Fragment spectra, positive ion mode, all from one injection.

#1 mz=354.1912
55.055  49 (C4H7+)
55.916  14
70.066  45 (C4H8N+)
81.034  22 (C5H5O+)
83.050  196 (C5H7O+)
96.081  20 (C6H10N+)
110.097  21 (C7H12N+)
113.839  18
138.091  274 (C8H12NO+)
220.134  28 (C13H18NO2+ loss of C5H10O4)
238.144  111 (C13H20NO3+ loss of C5H8O3)
242.020  15
354.191  999 (precursor)
Call: Ion C18H28NO6+, likely [M+H]+ of C18H27NO6; structure open. Confidence 0.94.
Candidates for C18H27NO6 [M+H]+, with the chance of each: CC=C(C)C(=O)OC1CC[N+]2([O-])CCC(COC(=O)C(=CC)CO)C12: 7%; CC=C(C)C(=O)OC1C(O)C2CC(OC(=O)C(=CC)CO)CC1N2C (in silico): 7%; CC=C(C)C(=O)OC1C(O)C2CC(OC(=O)C=C(C)CO)CC1N2C (in silico): 4%; CC=C(C)C(=O)OC1CCN2CCC(O)(COC(=O)C(=CC)CO)C12 (in silico): 3%; not listed: 79%

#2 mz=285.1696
57.034  223 (C3H5O+)
67.055  195 (C5H7+)
79.055  205 (C6H7+)
81.034  815 (C5H5O+)
81.071  296 (C6H9+)
83.086  439 (C6H11+)
85.029  469 (C4H5O2+)
91.055  371 (C7H7+ loss of C8H18O5)
93.070  170 (C7H9+ loss of C8H16O5)
95.050  371 (C6H7O+ loss of C9H18O4)
105.070  242 (C8H9+ loss of C7H16O5)
111.081  200 (C7H11O+ loss of C8H14O4)
119.086  246 (C9H11+ loss of C6H14O5)
129.070  138 (C10H9+ loss of C5H16O5)
133.101  195 (C10H13+ loss of C5H12O5)
147.117  296 (C11H15+ loss of C4H10O5)
157.101  267 (C12H13+ loss of C3H12O5)
175.112  338 (C12H15O+ loss of C3H10O4)
193.122  973 (C12H17O2+ loss of C3H8O3)
211.133  596 (C12H19O3+ loss of C3H6O2)
267.160  170 (C15H23O4+ loss of H2O)
285.169  999 (precursor)
Call: Ion formula C15H25O5+; adduct and structure open. Confidence 1.00.

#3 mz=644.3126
81.034  103 (C5H5O+)
83.086  80 (C6H11+)
85.029  69 (C4H5O2+)
95.050  52 (C6H7O+)
147.117  45 (C11H15+)
157.101  45 (C12H13+)
175.112  61 (C12H15O+)
193.122  221 (C12H17O2+)
211.133  175 (C12H19O3+)
267.159  67 (C15H23O4+)
285.170  999 (C15H25O5+)
447.225  52
Call: Ion C27H50NO16+, likely [M+NH4]+ of C27H46O16; structure open. Confidence 0.99.

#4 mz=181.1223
57.071  219 (C4H9+ loss of C7H8O2)
79.055  39
81.071  32
83.050  379 (C5H7O+ loss of C6H10O)
93.071  31
95.049  114 (C6H7O+ loss of C5H10O)
97.065  163 (C6H9O+ loss of C5H8O)
107.086  54 (C8H11+ loss of C3H6O2)
121.101  124 (C9H13+ loss of C2H4O2)
125.060  785 (C7H9O2+ loss of C4H8)
145.101  75 (C11H13+ loss of 2 H2O)
163.112  999 (C11H15O+ loss of H2O)
181.122  334 (precursor)
Call: Ion C11H17O2+, likely [M+H]+ of C11H16O2; structure open. Confidence 0.95.
Candidates for C11H16O2 [M+H]+, with the chance of each: 3-methyl-1-(7-oxabicyclo[2.2.1]heptan-2-yl)but-2-en-1-one, CC(C)=CC(=O)C1CC2CCC1O2: 10%; 2,2-dimethyl-5,6,7,8-tetrahydro-3H-chromen-4-one, CC1(C)CC(=O)C2=C(CCCC2)O1: 6%; CC(C)=CC(=O)CC1CCCC1=O (in silico): 3%; not listed: 81%

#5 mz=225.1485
69.034  668 (C4H5O+ loss of C9H16O2)
83.050  255 (C5H7O+ loss of C8H14O2)
95.086  199 (C7H11+ loss of C6H10O3)
105.070  311 (C8H9+ loss of C5H12O3)
107.086  245 (C8H11+ loss of C5H10O3)
109.065  576 (C7H9O+ loss of C6H12O2)
111.044  220 (C6H7O2+ loss of C7H14O)
119.086  482 (C9H11+ loss of C4H10O3)
121.102  647 (C9H13+ loss of C4H8O3)
123.081  999 (C8H11O+ loss of C5H10O2)
123.117  240 (C9H15+ loss of C4H6O3)
133.101  739 (C10H13+ loss of C3H8O3)
137.096  737 (C9H13O+ loss of C4H8O2)
144.949  213
147.117  381 (C11H15+ loss of C2H6O3)
149.096  738 (C10H13O+ loss of C3H8O2)
151.075  195 (C9H11O2+ loss of C4H10O)
161.133  344 (C12H17+ loss of CH2O2 + H2O)
171.117  248 (C13H15+ loss of 3 H2O)
189.127  545 (C13H17O+ loss of 2 H2O)
207.138  392 (C13H19O2+ loss of H2O)
208.923  198
Call: Ion formula C13H21O3+; adduct and structure open. Confidence 1.00.

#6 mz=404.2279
85.029  59 (C4H5O2+)
121.102  115 (C9H13+)
123.081  999 (C8H11O+)
149.096  227 (C10H13O+)
181.121  85
189.127  62
205.123  43 (C13H17O2+ loss of C6H17NO6)
207.138  243 (C13H19O2+ loss of C6H15NO6)
225.149  142 (C13H21O3+ loss of C6H13NO5)
Call: Ion C19H34NO8+, likely [M+NH4]+ of C19H30O8; structure open. Confidence 0.97.
Candidates for C19H30O8 [M+NH4]+, with the chance of each: CC1=CC(=O)CC(C)(C)C1C1OC1C(C)OC1OC(CO)C(O)C(O)C1O (in silico): 7%; CC(=O)CCC1=C(C)C(=O)C(OC2OC(CO)C(O)C(O)C2O)CC1(C)C: 6%; not listed: 87%

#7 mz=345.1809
82.066  10
92.979  10
93.070  111 (C7H9+)
95.086  15 (C7H11+)
96.081  16 (C6H10N+)
107.140  10
124.112  68 (C8H14N+)
140.107  304 (C8H14NO+)
158.118  31 (C8H16NO2+ loss of C11H9NO2)
190.234  10
345.181  999 (precursor)
Call: Ion C19H25N2O4+, likely [M+H]+ of C19H24N2O4; structure open. Confidence 0.85.
Candidates for C19H24N2O4 [M+H]+, with the chance of each: C[N+]1([O-])C2CCC1CC(OC(=O)C(CO)c1c[nH]c3ccccc13)C2 (in silico): 10%; C[N+]1([O-])C2CCC1CC(OC(=O)C(O)Cc1c[nH]c3ccccc13)C2 (in silico): 4%; C[N+]1([O-])C2CCC1CC(OC(=O)C1(c3ccccc3)CCNC1=O)C2 (in silico): 3%; not listed: 83%

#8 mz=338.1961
55.055  23 (C4H7+)
71.050  64 (C4H7O+)
82.066  19
83.050  77 (C5H7O+)
91.055  203 (C7H7+)
94.066  33 (C6H8N+)
96.081  18
99.044  26 (C5H7O2+)
122.097  549 (C8H12N+)
140.107  51 (C8H14NO+ loss of C10H14O4)
222.149  113 (C13H20NO2+ loss of C5H8O3)
238.144  31 (C13H20NO3+ loss of C5H8O2)
338.196  999 (precursor)
Call: Ion C18H28NO5+, likely [M+H]+ of C18H27NO5; structure open. Confidence 0.98.
Candidates for C18H27NO5 [M+H]+, with the chance of each: Schizanthine N, CC=C(C)C(=O)OC1CC2CC(OC(=O)C=C(C)CO)CC1N2C: 9%; Neosarranicine, CC=C(C)C(=O)OC1CCN2CCC(COC(=O)C(=CC)CO)C12: 5%; CC=C(C)C(=O)OC1CC2CC(OC(=O)C(C)=CCO)CC1N2C (in silico): 3%; CC=C(C)C(=O)OC1CC2CC(OC(=O)C(C)=CCO)C(C1)N2C (in silico): 3%; not listed: 80%

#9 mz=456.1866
67.055  69 (C5H7+)
72.009  70
95.049  217 (C6H7O+)
97.065  112 (C6H9O+)
160.053  87
161.060  373 (C10H9O2+)
163.039  118 (C9H7O3+)
189.091  999 (C12H13O2+)
195.081  73 (C14H11O+)
207.113  72
209.045  95 (C10H9O5+)
213.090  150
215.070  173
217.085  97
231.102  151 (C14H15O3+)
233.081  478 (C13H13O4+)
259.097  876 (C15H15O4+ loss of C6H15NO6)
277.107  261
Call: Ion C21H30NO10+, likely [M+NH4]+ of C21H26O10; structure open. Confidence 0.92.

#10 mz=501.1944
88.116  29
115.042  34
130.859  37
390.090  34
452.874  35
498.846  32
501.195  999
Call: No confident match or formula.

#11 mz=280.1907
55.055  39
80.050  32
83.050  197 (C5H7O+ loss of C11H19NO2)
122.097  231 (C8H12N+ loss of C8H14O3)
180.138  999 (C11H18NO+ loss of C5H8O2)
222.149  763 (C13H20NO2+ loss of C3H6O)
280.190  824 (precursor)
Call: Ion formula C16H26NO3+; adduct and structure open. Confidence 0.99.

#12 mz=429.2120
81.034  572 (C5H5O+)
97.029  318 (C5H5O2+)
157.965  204
193.122  394
200.220  177
211.133  592 (C12H19O3+)
429.214  999 (precursor)
Call: Ion formula C21H33O9+; adduct and structure open. Another ion of the same compound would help confirm this. Confidence 0.95.

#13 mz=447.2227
61.029  391 (C2H5O2+)
66.089  186
69.034  196 (C4H5O+)
81.034  390 (C5H5O+)
83.086  216 (C6H11+)
85.029  381 (C4H5O2+)
97.029  258 (C5H5O2+)
119.086  251 (C9H11+)
127.040  246 (C6H7O3+)
133.101  241 (C10H13+)
175.112  273 (C12H15O+)
193.122  609 (C12H17O2+)
211.133  784 (C12H19O3+)
267.159  354 (C15H23O4+ loss of C6H12O6)
285.169  999 (C15H25O5+ loss of C6H10O5)
447.222  412 (precursor)
Call: Ion formula C21H35O10+; adduct and structure open. Confidence 0.99.

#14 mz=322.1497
79.055  104 (C6H7+)
81.071  176 (C6H9+)
93.070  80 (C7H9+)
97.065  73 (C6H9O+)
109.065  98 (C7H9O+)
127.994  54
147.081  51 (C10H11O+ loss of C3H13NO7)
151.160  46
163.075  55 (C10H11O2+ loss of C3H13NO6)
165.091  142 (C10H13O2+ loss of C3H11NO6)
193.086  162 (C11H13O3+ loss of C2H11NO5)
199.097  121 (C10H15O4+ loss of C3H9NO4)
209.081  70 (C11H13O4+ loss of C2H11NO4)
211.096  109 (C11H15O4+ loss of C2H9NO4)
255.086  999 (C12H15O6+ loss of CH9NO2)
273.097  65 (C12H17O7+ loss of CH7NO)
278.252  60
Call: Ion C13H24NO8+, likely [M+NH4]+ of C13H20O8; structure open. Confidence 0.93.

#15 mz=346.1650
103.055  508 (C8H7+)
110.061  25
110.097  119 (C7H12N+)
131.049  128 (C9H7O+)
138.091  792 (C8H12NO+)
156.102  49 (C8H14NO2+ loss of C11H10O3)
163.075  40 (C10H11O2+ loss of C9H13NO3)
286.143  125
346.165  999 (precursor)
Call: Ion formula C19H24NO5+; adduct and structure open. Confidence 0.98.

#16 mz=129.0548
55.055  522 (C4H7+ loss of C2H2O3)
58.068  132
69.034  999 (C4H5O+ loss of C2H4O2)
83.050  325 (C5H7O+ loss of CH2O2)
111.045  306 (C6H7O2+ loss of H2O)
Call: Ion C6H9O3+, likely [M+H]+ of C6H8O3; structure open. Confidence 0.95.
Candidates for C6H8O3 [M+H]+, with the chance of each: 2-Acetylbutyrolactone, CC(=O)C1CCOC1=O: 22%; 5-acetyloxolan-2-one, CC(=O)C1CCC(=O)O1: 6%; 3,3a,4,6a-tetrahydro-2H-furo[2,3-b]furan-5-one, O=C1CC2CCOC2O1: 6%; not listed: 66%

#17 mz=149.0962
55.019  428 (C3H3O+ loss of C7H10)
79.055  892 (C6H7+ loss of C4H6O)
91.055  186 (C7H7+ loss of C3H6O)
93.071  999 (C7H9+ loss of C3H4O)
105.070  409 (C8H9+ loss of C2H4O)
107.086  761 (C8H11+ loss of C2H2O)
109.065  70 (C7H9O+ loss of C3H4)
121.065  83 (C8H9O+ loss of C2H4)
121.102  135 (C9H13+ loss of CO)
131.086  234 (C10H11+ loss of H2O)
149.096  775 (precursor)
Call: Ion formula C10H13O+; adduct and structure open. Confidence 1.00.
Candidates for C10H14O2 [M+H-H2O]+, with the chance of each: 4-cyclohexa-1,5-dien-1-ylbutanoic acid, O=C(O)CCCC1=CCCC=C1: 4%; not listed: 96%

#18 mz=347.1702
55.055  62 (C4H7+)
67.055  103 (C5H7+)
69.034  42 (C4H5O+)
79.055  270 (C6H7+)
81.071  332 (C6H9+)
83.050  88 (C5H7O+)
85.029  140 (C4H5O2+)
93.070  129 (C7H9+)
97.029  52 (C5H5O2+)
97.102  175 (C7H13+)
105.070  64 (C8H9+)
107.086  999 (C8H11+)
109.065  442 (C7H9O+)
121.101  245 (C9H13+)
125.060  50
125.096  759 (C8H13O+)
127.039  39
129.055  119
131.086  79 (C10H11+)
149.096  356 (C10H13O+ loss of C6H14O7)
167.107  763 (C10H15O2+ loss of C6H12O6)
185.117  491 (C10H17O3+ loss of C6H10O5)
Call: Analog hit: icariside B5 | CC1=CC(=O)CC(C)(C)C1(O)CCC(C)OC1OC(CO)C(O)C(O)C1O | [M+H]+ | delta -42.0470 | -C3H6. 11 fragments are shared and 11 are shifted. Formula C16H26O8, [M+H]+. The formula is firmer than the structure.

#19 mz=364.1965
72.004  66
79.055  212 (C6H7+)
81.071  218 (C6H9+)
83.050  93 (C5H7O+)
85.029  180 (C4H5O2+)
93.070  92 (C7H9+)
97.102  163 (C7H13+)
107.049  52 (C7H7O+)
107.086  871 (C8H11+)
109.066  311 (C7H9O+)
109.072  55
121.102  191 (C9H13+)
125.060  65 (C7H9O2+)
125.097  893 (C8H13O+)
129.055  197 (C6H9O3+)
143.997  55
149.097  327 (C10H13O+)
153.921  64
167.107  804 (C10H15O2+ loss of C6H15NO6)
185.118  999 (C10H17O3+ loss of C6H13NO5)
305.674  55
355.709  66
Call: Ion C16H30NO8+, likely [M+NH4]+ of C16H26O8; structure open. Confidence 0.96.

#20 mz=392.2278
50.949  47
79.055  135 (C6H7+)
81.071  116 (C6H9+)
85.029  72 (C4H5O2+)
97.102  140 (C7H13+)
107.086  392 (C8H11+)
109.066  279 (C7H9O+)
121.102  60 (C9H13+)
125.097  400 (C8H13O+)
129.055  100 (C6H9O3+)
149.024  110 (C8H5O3+)
149.096  177 (C10H13O+)
167.107  544 (C10H15O2+)
185.117  999 (C10H17O3+)
194.192  47
335.841  56
347.171  215 (C16H27O8+ loss of C2H7N)
379.426  45
392.227  266 (precursor)
Call: Formula only (level 4): ion C18H34NO8+; adduct uncertain.

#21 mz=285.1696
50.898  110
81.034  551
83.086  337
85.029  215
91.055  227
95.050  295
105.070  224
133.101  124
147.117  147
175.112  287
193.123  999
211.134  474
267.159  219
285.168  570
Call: No annotation.

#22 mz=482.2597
79.055  33
81.034  226 (C5H5O+)
81.071  58 (C6H9+)
83.050  36
83.086  145 (C6H11+)
85.029  33
91.055  55 (C7H7+)
95.050  102 (C6H7O+)
105.070  38
111.081  60 (C7H11O+)
119.086  55 (C9H11+)
121.101  31
129.070  49 (C10H9+)
131.086  30
147.117  81 (C11H15+)
157.101  76 (C12H13+)
175.112  70 (C12H15O+)
193.122  364 (C12H17O2+)
211.133  323 (C12H19O3+)
267.159  214
285.137  36
285.170  999 (C15H25O5+ loss of C6H15NO6)
Call: Ion C21H40NO11+, likely [M+NH4]+ of C21H36O11; structure open. Confidence 0.98.

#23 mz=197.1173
91.055  41 (C7H7+ loss of C4H10O3)
93.070  119 (C7H9+ loss of C4H8O3)
105.071  53 (C8H9+ loss of C3H8O3)
107.086  375 (C8H11+ loss of C3H6O3)
109.101  36 (C8H13+ loss of C3H4O3)
119.086  39 (C9H11+ loss of C2H6O3)
121.065  42 (C8H9O+ loss of C3H8O2)
133.101  333 (C10H13+ loss of CH2O2 + H2O)
135.117  577 (C10H15+ loss of CH2O3)
137.096  40 (C9H13O+ loss of C2H4O2)
151.112  41 (C10H15O+ loss of CH2O2)
161.096  278 (C11H13O+ loss of 2 H2O)
179.107  999 (C11H15O2+ loss of H2O)
197.117  884 (precursor)
Call: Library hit: Loliolide; C11H16O3; [M+H]+; CC1(C)CC(O)CC2(C)OC(=O)C=C12.

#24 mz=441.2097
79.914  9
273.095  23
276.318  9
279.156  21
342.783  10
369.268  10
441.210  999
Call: Not annotated.

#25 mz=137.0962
53.039  98 (C4H5+ loss of C5H8O)
67.055  243 (C5H7+ loss of C4H6O)
81.070  115 (C6H9+ loss of C3H4O)
85.952  83
95.086  113 (C7H11+ loss of C2H2O)
107.050  97 (C7H7O+ loss of C2H6)
109.102  327 (C8H13+ loss of CO)
119.086  190 (C9H11+ loss of H2O)
122.037  138
122.073  869 (C8H10O+•)
135.081  91
137.096  999 (precursor)
Call: Ion formula C9H13O+; adduct and structure open. Confidence 1.00.
